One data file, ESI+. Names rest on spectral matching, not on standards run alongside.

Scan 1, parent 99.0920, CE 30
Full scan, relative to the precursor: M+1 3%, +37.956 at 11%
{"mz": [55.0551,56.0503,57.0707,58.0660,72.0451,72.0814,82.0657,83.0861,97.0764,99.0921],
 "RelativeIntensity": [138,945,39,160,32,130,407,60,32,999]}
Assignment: Composition C5H11N2+; not identified further. RT 16.0 min.
Assigned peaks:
99.0921: C5H11N2+ precursor
82.0657: C5H8N+ (NH3 lost)
72.0814: C4H10N+ (HCN lost)
58.0660: C3H8N+ (C2H3N lost)
57.0707: C4H9+ (CH2N2 lost)
56.0503: C3H6N+ (C2H5N lost)
55.0551: C4H7+ (CH4N2 lost)

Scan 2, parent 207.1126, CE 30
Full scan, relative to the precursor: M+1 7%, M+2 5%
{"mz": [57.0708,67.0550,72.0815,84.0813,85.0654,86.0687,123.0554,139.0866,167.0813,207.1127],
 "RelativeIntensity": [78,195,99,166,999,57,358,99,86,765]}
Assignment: Composition C11H15N2O2+; not identified further. RT 15.6 min.
Possible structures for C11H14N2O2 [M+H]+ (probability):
N-(oxolan-2-ylmethyl)pyridine-2-carboxamide, O=C(NCC1CCCO1)c1ccccn1, p=12%
not listed, p=88%
Assigned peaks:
207.1127: C11H15N2O2+ precursor
167.0813: C8H11N2O2+ (C3H4 lost)
139.0866: C7H11N2O+ (C4H4O lost)
123.0554: C6H7N2O+ (C5H8O lost)
85.0654: C5H9O+
84.0813: C5H10N+
72.0815: C4H10N+
67.0550: C5H7+
57.0708: C4H9+

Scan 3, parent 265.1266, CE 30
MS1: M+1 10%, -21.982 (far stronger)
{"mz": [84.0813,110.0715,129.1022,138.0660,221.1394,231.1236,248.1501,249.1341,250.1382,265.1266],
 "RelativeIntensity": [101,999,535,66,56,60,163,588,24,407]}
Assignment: Composition C10H18N4NaO3+; not identified further. Class: Carboxylic acids and derivatives. This ion alone may not settle the call. RT 15.9 min.
Assigned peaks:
265.1266: C10H18N4NaO3+ precursor
138.0660: C6H8N3O+
129.1022: C6H13N2O+
110.0715: C5H8N3+
84.0813: C5H10N+

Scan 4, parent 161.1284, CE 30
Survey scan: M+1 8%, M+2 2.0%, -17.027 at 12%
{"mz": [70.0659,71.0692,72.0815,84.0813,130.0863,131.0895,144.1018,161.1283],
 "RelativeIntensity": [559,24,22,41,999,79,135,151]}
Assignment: Composition C7H17N2O2+; not identified further. Class: Carboxylic acids and derivatives. RT 15.3 min.
Assigned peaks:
161.1283: C7H17N2O2+ precursor
144.1018: C7H14NO2+ (NH3 lost)
130.0863: C6H12NO2+ (CH5N lost)
84.0813: C5H10N+ (C2H7NO2 lost)
70.0659: C4H8N+ (C3H9NO2 lost)

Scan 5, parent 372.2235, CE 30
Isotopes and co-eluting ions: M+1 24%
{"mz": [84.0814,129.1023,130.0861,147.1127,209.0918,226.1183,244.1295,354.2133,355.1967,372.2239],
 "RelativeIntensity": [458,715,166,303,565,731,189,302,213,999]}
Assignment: Composition C16H30N5O5+; not identified further. RT 16.4 min.
Assigned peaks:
372.2239: C16H30N5O5+ precursor
355.1967: C16H27N4O5+ (NH3 lost)
354.2133: C16H28N5O4+ (H2O lost)
244.1295: C10H18N3O4+
226.1183: C10H16N3O3+
209.0918: C10H13N2O3+
147.1127: C6H15N2O2+
130.0861: C6H12NO2+
129.1023: C6H13N2O+
84.0814: C5H10N+

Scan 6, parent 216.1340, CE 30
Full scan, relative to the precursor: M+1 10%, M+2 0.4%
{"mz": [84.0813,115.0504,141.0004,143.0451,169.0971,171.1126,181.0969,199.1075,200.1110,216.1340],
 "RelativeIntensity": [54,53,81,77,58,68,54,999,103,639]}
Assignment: Composition C9H18N3O3+; not identified further. Class: Carboxylic acids and derivatives. RT 15.9 min.
Assigned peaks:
216.1340: C9H18N3O3+ precursor
199.1075: C9H15N2O3+ (NH3 lost)
181.0969: C9H13N2O2+ (H2O + NH3 lost)
171.1126: C8H15N2O2+ (CH3NO lost)
169.0971: C8H13N2O2+ (CH5NO lost)
143.0451: C5H7N2O3+ (C4H11N lost)
115.0504: C4H7N2O2+
84.0813: C5H10N+

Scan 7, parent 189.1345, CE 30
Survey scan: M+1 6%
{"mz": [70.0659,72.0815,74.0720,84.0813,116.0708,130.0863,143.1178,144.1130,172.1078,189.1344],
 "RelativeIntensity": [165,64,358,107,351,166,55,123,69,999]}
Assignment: [M+H]+ of C7H16N4O2. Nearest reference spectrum Targinine, CNC(=N)NCCCC(N)C(=O)O; the fit is partial, so an isomer is as likely. Belongs to Organic acids and derivatives / Carboxylic acids and derivatives. RT 15.6 min.
Assigned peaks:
189.1344: C7H17N4O2+ precursor
172.1078: C7H14N3O2+ (NH3 lost)
144.1130: C6H14N3O+ (CH3NO lost)
116.0708: C5H10NO2+ (C2H7N3 lost)
72.0815: C4H10N+
70.0659: C4H8N+

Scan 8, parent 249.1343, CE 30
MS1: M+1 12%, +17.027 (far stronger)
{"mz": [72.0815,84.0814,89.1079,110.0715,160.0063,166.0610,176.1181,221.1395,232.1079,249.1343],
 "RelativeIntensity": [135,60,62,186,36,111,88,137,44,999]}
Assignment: Composition C12H17N4O2+; not identified further. RT 16.2 min.
Assigned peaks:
249.1343: C12H17N4O2+ precursor
232.1079: C12H14N3O2+ (NH3 lost)
176.1181: C10H14N3+ (C2H3NO2 lost)
166.0610: C7H8N3O2+ (C5H9N lost)
110.0715: C5H8N3+
89.1079: C4H13N2+
84.0814: C5H10N+
72.0815: C4H10N+

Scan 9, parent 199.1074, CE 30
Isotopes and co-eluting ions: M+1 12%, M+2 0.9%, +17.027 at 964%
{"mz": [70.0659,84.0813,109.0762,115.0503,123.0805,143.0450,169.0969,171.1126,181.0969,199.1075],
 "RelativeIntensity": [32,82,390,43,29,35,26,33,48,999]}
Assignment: Composition C9H15N2O3+; not identified further. RT 16.0 min.
Assigned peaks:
199.1075: C9H15N2O3+ precursor
181.0969: C9H13N2O2+ (H2O lost)
171.1126: C8H15N2O2+ (CO lost)
169.0969: C8H13N2O2+ (CH2O lost)
143.0450: C5H7N2O3+ (C4H8 lost)
123.0805: C8H11O+ (CH4N2O2 lost)
115.0503: C4H7N2O2+ (C5H8O lost)
109.0762: C6H9N2+ (C3H6O3 lost)
84.0813: C5H10N+
70.0659: C4H8N+

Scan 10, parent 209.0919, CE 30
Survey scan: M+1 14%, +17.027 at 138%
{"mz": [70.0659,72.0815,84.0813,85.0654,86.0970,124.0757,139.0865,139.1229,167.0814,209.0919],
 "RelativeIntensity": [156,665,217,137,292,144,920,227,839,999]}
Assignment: Best ion formula, uncertain: C10H13N2O3+. RT 15.8 min.
Assigned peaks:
209.0919: C10H13N2O3+ precursor
167.0814: C8H11N2O2+ (C2H2O lost)
139.0865: C7H11N2O+ (C3H2O2 lost)
124.0757: C7H10NO+ (C3H3NO2 lost)
85.0654: C5H9O+
84.0813: C5H10N+
72.0815: C4H10N+
70.0659: C4H8N+

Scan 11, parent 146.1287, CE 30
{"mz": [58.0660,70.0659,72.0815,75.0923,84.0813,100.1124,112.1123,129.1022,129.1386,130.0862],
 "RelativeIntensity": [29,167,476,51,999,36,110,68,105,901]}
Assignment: Composition C6H16N3O+; not identified further. Class: Carboxylic acids and derivatives. RT 16.4 min.
Possible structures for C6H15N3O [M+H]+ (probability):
2-amino-N-(4-aminobutyl)acetamide, NCCCCNC(=O)CN, p=34%
2-(4-aminobutylamino)acetamide, NCCCCNCC(N)=O, p=19%
not listed, p=47%
Assigned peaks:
129.1022: C6H13N2O+ (NH3 lost)
84.0813: C5H10N+ (CH6N2O lost)
75.0923: C3H11N2+ (C3H5NO lost)
72.0815: C4H10N+ (C2H6N2O lost)
70.0659: C4H8N+ (C2H8N2O lost)

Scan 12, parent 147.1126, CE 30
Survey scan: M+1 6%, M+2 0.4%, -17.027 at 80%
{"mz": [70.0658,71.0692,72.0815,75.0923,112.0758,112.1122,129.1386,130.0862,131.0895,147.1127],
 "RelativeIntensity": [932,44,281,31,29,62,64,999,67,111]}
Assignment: Composition C6H15N2O2+; not identified further. RT 16.0 min.
Assigned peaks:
147.1127: C6H15N2O2+ precursor
130.0862: C6H12NO2+ (NH3 lost)
72.0815: C4H10N+ (C2H5NO2 lost)
70.0658: C4H8N+ (C2H7NO2 lost)

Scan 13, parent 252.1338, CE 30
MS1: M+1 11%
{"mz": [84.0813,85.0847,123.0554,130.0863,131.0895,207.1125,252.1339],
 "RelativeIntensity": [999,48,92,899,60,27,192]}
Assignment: Formula only (level 4): C12H17N3O3, [M+H]+. RT 15.5 min.
Assigned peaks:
252.1339: C12H18N3O3+ precursor
130.0863: C6H12NO2+
123.0554: C6H7N2O+
84.0813: C5H10N+

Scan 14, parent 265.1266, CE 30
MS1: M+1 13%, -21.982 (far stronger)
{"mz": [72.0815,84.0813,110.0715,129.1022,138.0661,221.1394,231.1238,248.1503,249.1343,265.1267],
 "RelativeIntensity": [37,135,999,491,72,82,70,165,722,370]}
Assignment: Composition C10H18N4NaO3+; not identified further. Class: Carboxylic acids and derivatives. This ion alone may not settle the call. RT 15.6 min.
Assigned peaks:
265.1267: C10H18N4NaO3+ precursor
138.0661: C6H8N3O+
129.1022: C6H13N2O+
110.0715: C5H8N3+
84.0813: C5H10N+

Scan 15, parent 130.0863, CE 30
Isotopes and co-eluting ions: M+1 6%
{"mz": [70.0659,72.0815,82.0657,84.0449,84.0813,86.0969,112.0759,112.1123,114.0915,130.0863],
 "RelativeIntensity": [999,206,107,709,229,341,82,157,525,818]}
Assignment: Composition C6H12NO2+; not identified further. RT 15.4 min.
Assigned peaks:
130.0863: C6H12NO2+ precursor
112.0759: C6H10NO+ (H2O lost)
86.0969: C5H12N+ (CO2 lost)
84.0813: C5H10N+ (CH2O2 lost)
84.0449: C4H6NO+ (C2H6O lost)
82.0657: C5H8N+ (CH4O2 lost)
72.0815: C4H10N+ (C2H2O2 lost)
70.0659: C4H8N+ (C2H4O2 lost)

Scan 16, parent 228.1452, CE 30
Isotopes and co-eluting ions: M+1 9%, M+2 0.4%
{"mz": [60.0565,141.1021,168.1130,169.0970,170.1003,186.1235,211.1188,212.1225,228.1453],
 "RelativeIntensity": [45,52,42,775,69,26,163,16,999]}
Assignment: Composition C9H18N5O2+; not identified further. Class: Carboxylic acids and derivatives. RT 16.4 min.
Assigned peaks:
228.1453: C9H18N5O2+ precursor
211.1188: C9H15N4O2+ (NH3 lost)
169.0970: C8H13N2O2+ (CH5N3 lost)
168.1130: C8H14N3O+ (CH4N2O lost)
141.1021: C7H13N2O+ (C2H5N3O lost)

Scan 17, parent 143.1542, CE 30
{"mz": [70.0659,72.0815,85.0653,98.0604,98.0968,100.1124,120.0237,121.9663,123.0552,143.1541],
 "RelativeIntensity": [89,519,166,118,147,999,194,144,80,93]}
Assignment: Composition C8H19N2+; not identified further. RT 16.1 min.
Assigned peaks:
143.1541: C8H19N2+ precursor
100.1124: C6H14N+ (C2H5N lost)
98.0968: C6H12N+ (C2H7N lost)
72.0815: C4H10N+ (C4H9N lost)
70.0659: C4H8N+ (C4H11N lost)

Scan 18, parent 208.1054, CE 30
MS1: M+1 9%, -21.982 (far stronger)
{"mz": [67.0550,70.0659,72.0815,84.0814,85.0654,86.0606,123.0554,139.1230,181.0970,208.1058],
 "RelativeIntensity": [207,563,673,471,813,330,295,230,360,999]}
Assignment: Composition C8H15N3NaO2+; not identified further. This ion alone may not settle the call. RT 15.4 min.
Assigned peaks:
208.1058: C8H15N3NaO2+ precursor
139.1230: C8H15N2+ (NNaO2 lost)
123.0554: C6H7N2O+ (C2H8NNaO lost)
86.0606: C4H8NO+
85.0654: C5H9O+
84.0814: C5H10N+
72.0815: C4H10N+
70.0659: C4H8N+
67.0550: C5H7+

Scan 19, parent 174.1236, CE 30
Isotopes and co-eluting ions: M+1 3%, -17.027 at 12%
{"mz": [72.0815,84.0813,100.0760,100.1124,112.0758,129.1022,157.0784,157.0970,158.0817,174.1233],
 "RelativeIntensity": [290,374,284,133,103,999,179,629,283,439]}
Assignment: Composition C7H16N3O2+; not identified further. RT 15.4 min.
Assigned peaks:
174.1233: C7H16N3O2+ precursor
157.0970: C7H13N2O2+ (NH3 lost)
129.1022: C6H13N2O+ (CH3NO lost)
112.0758: C6H10NO+ (CH6N2O lost)
100.1124: C6H14N+ (CH2N2O2 lost)
100.0760: C5H10NO+ (C2H6N2O lost)
84.0813: C5H10N+ (C2H6N2O2 lost)
72.0815: C4H10N+

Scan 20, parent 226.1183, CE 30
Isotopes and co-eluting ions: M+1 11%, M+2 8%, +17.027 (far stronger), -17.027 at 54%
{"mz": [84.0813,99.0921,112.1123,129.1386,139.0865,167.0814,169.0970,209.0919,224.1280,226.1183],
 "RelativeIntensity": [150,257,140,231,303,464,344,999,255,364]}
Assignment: Best ion formula, uncertain: C10H16N3O3+. RT 15.8 min.
Assigned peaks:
226.1183: C10H16N3O3+ precursor
209.0919: C10H13N2O3+ (NH3 lost)
169.0970: C8H13N2O2+ (C2H3NO lost)
167.0814: C8H11N2O2+ (C2H5NO lost)
139.0865: C7H11N2O+ (C3H5NO2 lost)
112.1123: C7H14N+
99.0921: C5H11N2+
84.0813: C5H10N+

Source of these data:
Organism or sample type: Mus musculus gut microbiota
Mass spectrometer: Thermo Q Exactive Orbitrap
This injection: material: culture medium of fecal microbiota; time: 24 h; method: HILIC positive mode; treatment: 13C-inulin; dose: 4 g/L; chromatography: HILIC; SeQuant ZIC-HILIC (150 x 2.1mm, 5um)
Title: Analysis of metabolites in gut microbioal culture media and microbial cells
